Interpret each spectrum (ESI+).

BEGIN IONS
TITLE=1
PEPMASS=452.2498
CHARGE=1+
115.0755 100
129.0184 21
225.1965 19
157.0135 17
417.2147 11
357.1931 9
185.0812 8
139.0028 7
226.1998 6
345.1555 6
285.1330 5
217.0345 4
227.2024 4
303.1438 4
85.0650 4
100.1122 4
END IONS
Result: C20H38NO10+; most likely C20H34O10 as [M+NH4]+. No structure assigned. It comes off at 8.6 min.
Annotated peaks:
115.0755 C6H11O2+
129.0184 C5H5O4+
157.0135 C6H5O5+
185.0812 C9H13O4+
217.0345 C8H9O7+

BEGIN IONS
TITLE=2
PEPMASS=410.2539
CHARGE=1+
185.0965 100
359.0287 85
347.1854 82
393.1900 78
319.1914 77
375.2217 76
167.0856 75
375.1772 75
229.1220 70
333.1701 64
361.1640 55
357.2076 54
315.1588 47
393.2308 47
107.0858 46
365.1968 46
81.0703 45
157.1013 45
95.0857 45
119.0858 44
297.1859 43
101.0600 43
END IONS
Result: C22H36NO6+; most likely C22H32O6 as [M+NH4]+. No structure assigned. It comes off at 8.7 min.
Annotated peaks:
81.0703 C6H9+
95.0857 C7H11+
101.0600 C5H9O2+
107.0858 C8H11+
119.0858 C9H11+
157.1013 C12H13+
167.0856 C13H11+
185.0965 C13H13O+
297.1859 C20H25O2+ (loss of C2H11NO4)
315.1588 C19H23O4+ (loss of C3H13NO2)
319.1914 C19H27O4+ (loss of C3H9NO2)
333.1701 C19H25O5+ (loss of C3H11NO)
347.1854 C20H27O5+ (loss of C2H9NO)
357.2076 C22H29O4+ (loss of 2 H2O + NH3)
365.1968 C20H29O6+ (loss of C2H7N)

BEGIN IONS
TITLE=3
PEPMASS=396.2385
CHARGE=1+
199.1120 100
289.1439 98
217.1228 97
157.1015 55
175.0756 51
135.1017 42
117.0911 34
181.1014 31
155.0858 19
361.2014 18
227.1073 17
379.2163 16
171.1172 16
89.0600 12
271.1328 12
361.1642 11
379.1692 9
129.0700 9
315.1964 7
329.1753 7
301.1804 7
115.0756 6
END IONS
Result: C21H34NO6+; most likely C21H30O6 as [M+NH4]+. No structure assigned. It comes off at 8.7 min.
Annotated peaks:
115.0756 C6H11O2+
117.0911 C6H13O2+
129.0700 C10H9+
135.1017 C6H15O3+
155.0858 C12H11+
157.1015 C12H13+
171.1172 C13H15+
175.0756 C11H11O2+
181.1014 C14H13+
199.1120 C14H15O+ (loss of C7H19NO5)
217.1228 C14H17O2+ (loss of C7H17NO4)
301.1804 C19H25O3+ (loss of C2H9NO3)
315.1964 C20H27O3+ (loss of CH7NO3)
329.1753 C20H25O4+ (loss of CH9NO2)
361.2014 C21H29O5+ (loss of H2O + NH3)

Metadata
Source given for the study: environmental samples
MS platform: Q Exactive
Study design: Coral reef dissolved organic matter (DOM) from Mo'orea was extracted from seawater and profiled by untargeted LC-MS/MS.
Material: seawater DOM (PPL extract)
Setting: coral reef, Mo'orea
Method: Q Exactive LC-MS/MS, PPL extract
Data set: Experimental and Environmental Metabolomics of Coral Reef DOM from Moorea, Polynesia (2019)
